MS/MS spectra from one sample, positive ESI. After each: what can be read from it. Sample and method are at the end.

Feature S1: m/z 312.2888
55.0543[380](C4H7+) 57.0700[358](C4H9+) 67.0541[434](C5H7+) 69.0698[786](C5H9+) 71.0855[256](C5H11+) 79.0541[165](C6H7+) 81.0698[799](C6H9+) 83.0854[649](C6H11+) 85.1009[113](C6H13+) 91.0542[184](C7H7+) 93.0699[234](C7H9+) 95.0854[691](C7H11+) 97.0647[137](C6H9O+) 97.1010[483](C7H13+) 107.0853[221](C8H11+) 109.1010[417](C8H13+) 111.1167[220](C8H15+) 119.0854[216](C9H11+) 121.1009[266] 123.1168[193] 125.0956[120](C8H13O+) 133.1011[244](C10H13+) 135.1163[198](C10H15+) 137.1323[114](C10H17+) 147.1166[228](C11H15+) 149.1319[248](C11H17+) 161.1320[181](C12H17+) 163.1479[157](C12H19+) 175.1488[125] 179.1792[109](C13H23+) 189.1626[111] 245.2263[719](C18H29+ loss of CH9NO2) 263.2365[1000](C18H31O+ loss of CH7NO) 280.2339[112] 294.2456[174] 295.2622[259](C19H35O2+ loss of NH3)
Which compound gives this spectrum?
The ion is C19H38NO2+. Likely class: Fatty Acyls. (p = 1.00). Retention time: 0.0 min. CE 32.

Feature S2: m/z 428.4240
57.0700[113](C4H9+) 69.0696[304](C5H9+) 81.0698[1000](C6H9+) 83.0858[120](C6H11+) 93.0696[151](C7H9+) 95.0854[716](C7H11+) 97.0652[109] 97.1011[188](C7H13+) 107.0858[147](C8H11+) 109.1010[475](C8H13+) 111.1162[107](C8H15+) 119.0849[127](C9H11+) 121.1006[225] 123.1166[295] 135.1169[128](C10H15+) 137.1324[295](C10H17+) 145.0329[103] 149.1328[170](C11H17+) 159.1175[124](C12H15+) 191.1781[111](C14H23+) 300.9794[328] 301.0149[136] 411.4003[159](C30H51+ loss of NH3) 428.4183[242]
Annotation?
Precursor ion composition C30H54N+; no structure assigned. Retention time: 0.1 min. CE 32.

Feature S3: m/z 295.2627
55.0544[274](C4H7+) 57.0701[207](C4H9+) 67.0541[287](C5H7+) 69.0698[670](C5H9+) 71.0854[118](C5H11+) 79.0542[89](C6H7+) 81.0698[500](C6H9+) 83.0853[530](C6H11+) 91.0540[112](C7H7+) 93.0700[161](C7H9+) 95.0853[564](C7H11+) 97.1010[469](C7H13+) 105.0697[126](C8H9+) 107.0853[150](C8H11+) 109.1009[350](C8H13+) 111.1164[193](C8H15+) 119.0852[139](C9H11+) 121.1010[224] 123.1164[205] 125.0955[80](C8H13O+) 133.1010[230](C10H13+) 135.1162[174](C10H15+) 137.0958[106](C9H13O+) 147.1172[162](C11H15+) 149.1320[209](C11H17+) 151.1114[96](C10H15O+) 161.1326[196](C12H17+) 163.1481[134](C12H19+) 167.1426[96](C11H19O+) 175.1471[154] 179.1425[89](C12H19O+) 179.1788[87](C13H23+) 221.2260[99](C16H29+ loss of C3H6O2) 245.2262[878](C18H29+ loss of CH6O2) 263.2364[1000](C18H31O+ loss of CH4O) 295.2617[444](precursor)
Identity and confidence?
The ion is C19H35O2+. Likely class: Fatty Acyls. (p = 1.00). Retention time: 0.1 min. CE 32.

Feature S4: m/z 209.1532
67.0541[246](C5H7+) 69.0697[302](C5H9+) 71.0490[219](C4H7O+) 79.0541[250](C6H7+) 81.0697[403](C6H9+) 85.0281[218](C4H5O2+) 85.0646[435](C5H9O+) 91.0539[166](C7H7+) 93.0697[566](C7H9+) 95.0489[330](C6H7O+) 95.0854[405](C7H11+) 97.0646[169](C6H9O+) 105.0695[216](C8H9+) 107.0853[466](C8H11+) 109.0645[263](C7H9O+) 109.1009[504](C8H13+) 119.0855[154](C9H11+ loss of C4H10O2) 121.1009[395] 123.1164[340] 125.0818[390] 131.0853[353](C10H11+ loss of C3H10O2) 133.1008[1000](C10H13+ loss of C3H8O2) 135.0799[204](C9H11O+ loss of C4H10O) 135.1164[162](C10H15+ loss of C3H6O2) 145.1009[155](C11H13+ loss of C2H8O2) 147.1160[154](C11H15+ loss of C2H6O2) 149.0957[246](C10H13O+ loss of C3H8O) 149.1321[443](C11H17+ loss of C2H4O2) 151.1115[604](C10H15O+ loss of C3H6O) 163.1116[179](C11H15O+ loss of C2H6O) 163.1478[178](C12H19+ loss of CH2O2) 165.1269[297](C11H17O+ loss of C2H4O) 173.1320[676](C13H17+ loss of 2 H2O) 191.1073[173] 191.1425[607](C13H19O+ loss of H2O) 209.1532[989](precursor)
Which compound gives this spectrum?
The ion is C13H21O2+. (p = 1.00). Retention time: 0.2 min. CE 32.

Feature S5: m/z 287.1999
57.0700[205](C4H9+) 67.0541[206](C5H7+) 69.0698[241](C5H9+) 71.0854[161](C5H11+) 81.0698[293](C6H9+) 83.0853[149](C6H11+) 91.0541[191](C7H7+) 93.0697[205](C7H9+) 95.0854[345](C7H11+) 97.0647[137](C6H9O+) 105.0697[425](C8H9+) 107.0853[187](C8H11+) 109.1007[204](C8H13+) 117.0697[238](C9H9+) 119.0852[247](C9H11+) 121.1009[210] 123.0804[115] 123.1163[146] 131.0852[401](C10H11+) 133.1007[197](C10H13+) 135.1164[162](C10H15+) 143.0852[120](C11H11+) 145.1011[186](C11H13+) 147.1166[152](C11H15+) 157.1009[178](C12H13+) 159.1165[125](C12H15+) 161.1322[111](C12H17+) 171.1164[184](C13H15+) 173.1317[121](C13H17+) 175.1116[109](C12H15O+) 175.1477[157](C13H19+) 189.1634[119](C14H21+ loss of C5H6O2) 203.1790[124](C15H23+ loss of C4H4O2) 269.1899[122](C19H25O+ loss of H2O) 269.2257[392] 287.1999[1000](precursor)
Annotation?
The ion is C19H27O2+. (p = 1.00). Retention time: 0.2 min. CE 32.

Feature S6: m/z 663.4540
57.0699[217](C4H9+) 251.0465[47](C12H12O4P+) 327.0775[542](C18H16O4P+) 341.3051[113] 342.3069[77] 383.1402[281](C22H24O4P+) 439.2024[355](C26H32O4P+) 495.2646[1000](C30H40O4P+) 551.3270[336](C34H48O4P+) 607.3904[499](C38H56O4P+ loss of C4H8) 628.5391[41] 663.4540[697](precursor)
Annotation?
The ion is C42H64O4P+. Likely class: Organic phosphoric acids and derivatives. (p = 1.00). Retention time: 0.2 min. CE 32.

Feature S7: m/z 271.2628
55.0543[84](C4H7+) 57.0700[232](C4H9+) 67.0541[55](C5H7+) 69.0698[149](C5H9+) 71.0490[25](C4H7O+) 71.0855[122](C5H11+) 73.0647[23](C4H9O+) 79.0541[27](C6H7+) 81.0698[106](C6H9+) 83.0854[122](C6H11+) 85.0645[23](C5H9O+) 85.1011[60](C6H13+) 89.0595[25] 93.0698[42](C7H9+) 95.0854[112](C7H11+) 97.0648[44](C6H9O+) 97.1010[81](C7H13+) 103.0752[120](C5H11O2+) 107.0854[39](C8H11+) 109.1011[70](C8H13+) 111.0803[39](C7H11O+) 111.1168[28](C8H15+) 117.0909[71](C6H13O2+) 119.0853[26] 121.1008[49] 123.1163[44] 125.0955[30](C8H13O+) 131.1064[23](C7H15O2+) 133.1004[31] 135.1165[35](C10H15+) 147.1165[48] 149.1321[30](C11H17+) 165.1269[23] 217.1948[49] 235.2050[44] 271.2631[1000](precursor)
What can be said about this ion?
Ion C17H35O2+, likely [M+H]+ of C17H34O2; structure open. Likely class: Fatty Acyls. (p = 0.96). Retention time: 0.3 min. CE 32.
Chance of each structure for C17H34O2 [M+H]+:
  Methyl hexadecanoate, CCCCCCCCCCCCCCCC(=O)OC 0.37
  not listed 0.63

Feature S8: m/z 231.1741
55.0544[86](C4H7+) 67.0542[130](C5H7+) 79.0541[120](C6H7+) 81.0698[188](C6H9+) 91.0541[173](C7H7+) 93.0698[138](C7H9+) 95.0490[155](C6H7O+) 95.0854[194](C7H11+) 97.1011[129](C7H13+) 105.0697[167](C8H9+) 107.0854[165](C8H11+) 109.1010[134](C8H13+) 117.0696[146](C9H9+) 119.0853[197](C9H11+) 121.1009[184] 125.0958[148](C8H13O+) 129.0696[166](C10H9+) 131.0851[185](C10H11+) 133.1010[187](C10H13+ loss of C6H10O) 135.1164[96](C10H15+ loss of C6H8O) 141.0000[396] 143.0854[184](C11H11+ loss of C5H12O) 145.1007[117](C11H13+ loss of C5H10O) 147.1165[134](C11H15+ loss of C5H8O) 157.1010[188](C12H13+ loss of C4H10O) 158.0267[531] 161.1322[106](C12H17+ loss of C4H6O) 171.1011[100] 171.1168[187](C13H15+ loss of C3H8O) 175.1478[88](C13H19+ loss of C3H4O) 185.1321[89](C14H17+ loss of C2H6O) 189.1114[285] 203.1791[155](C15H23+ loss of CO) 213.1633[548](C16H21+ loss of H2O) 214.0892[534] 231.1742[1000](precursor)
Annotation?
The ion is C16H23O+. (p = 0.93). Retention time: 0.3 min. CE 32.

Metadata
Species: Mus musculus
MS platform: Thermo Q Exactive HF hybrid Orbitrap
This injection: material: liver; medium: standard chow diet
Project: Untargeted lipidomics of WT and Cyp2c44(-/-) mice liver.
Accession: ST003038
